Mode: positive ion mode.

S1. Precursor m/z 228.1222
70.065|645 "C4H8N+"; 72.081|324 "C4H10N+"; 81.034|135 "C5H5O+"; 84.044|335 "C4H6NO+"; 84.081|414 "C5H10N+"; 84.960|163; 86.096|316 "C5H12N+"; 87.044|255 "C4H7O2+"; 97.028|179 "C5H5O2+"; 99.044|179 "C5H7O2+"; 113.034|183; 114.055|175 "C5H8NO2+"; 116.071|409 "C5H10NO2+"; 124.039|212 "C6H6NO2+"; 129.102|148; 132.011|157; 142.050|140 "C6H8NO3+ loss of C5H10O"; 142.086|499 "C7H12NO2+ loss of C4H6O2"; 167.070|398 "C9H11O3+ loss of C2H7NO"; 182.117|586 "C10H16NO2+ loss of CH2O2"; 183.111|160; 184.060|197 "C8H10NO4+ loss of C3H8"; 201.019|213; 210.075|162; 210.112|155 "C11H16NO3+ loss of H2O"; 211.108|144; 211.144|143; 228.122|1000 "precursor"
-> Ion formula C11H18NO4+; adduct and structure open. Confidence 1.00. Retention time: 0.4 min.

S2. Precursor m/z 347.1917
60.045|100 "C2H6NO+"; 70.065|117 "C4H8N+"; 72.081|1000 "C4H10N+"; 74.060|157 "C3H8NO+"; 84.044|159 "C4H6NO+"; 84.081|175 "C5H10N+"; 86.096|872 "C5H12N+"; 101.071|159 "C4H9N2O+"; 102.055|113 "C4H8NO2+"; 106.050|151 "C3H8NO3+"; 116.070|182 "C5H10NO2+"; 129.102|198 "C6H13N2O+"; 130.050|348 "C5H8NO3+"; 132.102|165 "C6H14NO2+"; 133.061|140 "C4H9N2O3+"; 136.062|257; 147.076|588 "C5H11N2O3+"; 148.061|134 "C5H10NO4+"; 157.097|100 "C7H13N2O2+"; 171.149|370 "C9H19N2O+"; 173.128|429 "C8H17N2O2+"; 187.144|532 "C9H19N2O2+"; 197.128|123 "C10H17N2O2+"; 199.144|150 "C10H19N2O2+"; 201.123|176 "C9H17N2O3+"; 206.070|124; 215.139|299 "C10H19N2O3+"; 319.155|105
-> Ion C14H27N4O6+, likely [M+H]+ of C14H26N4O6; structure open. Confidence 0.98. Retention time: 0.4 min.

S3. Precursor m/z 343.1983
70.065|1000 "C4H8N+"; 72.081|220 "C4H10N+"; 84.044|310 "C4H6NO+"; 84.081|255 "C5H10N+"; 86.096|196 "C5H12N+"; 97.028|95 "C5H5O2+"; 101.071|708 "C4H9N2O+"; 105.033|105 "C7H5O+"; 110.071|90 "C5H8N3+"; 115.039|91 "C5H7O3+"; 116.071|351 "C5H10NO2+"; 129.066|141 "C5H9N2O2+"; 129.102|209 "C6H13N2O+"; 163.075|144 "C10H11O2+"; 169.133|318 "C9H17N2O+"; 183.149|96 "C10H19N2O+"; 193.097|86 "C10H13N2O2+"; 197.128|149 "C10H17N2O2+"; 210.123|114 "C10H16N3O2+"; 211.108|236 "C10H15N2O3+"; 226.119|296 "C10H16N3O3+"; 227.102|356 "C10H15N2O4+"; 228.135|132 "C10H18N3O3+"; 244.129|119 "C10H18N3O4+ loss of C5H9NO"; 245.113|103 "C10H17N2O5+ loss of C5H10N2"; 308.112|98; 326.122|128; 343.199|143 "precursor"
-> Ion C15H27N4O5+, likely [M+H]+ of C15H26N4O5; structure open. Likely class: Carboxylic acids and derivatives. Confidence 0.99. Retention time: 0.4 min.

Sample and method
Organism: Mus musculus
Mass spectrometer: Q Exactive
Method: C18 UHPLC, Q Exactive, positive mode
Material: feces
Strain: C57BL/6N
Project: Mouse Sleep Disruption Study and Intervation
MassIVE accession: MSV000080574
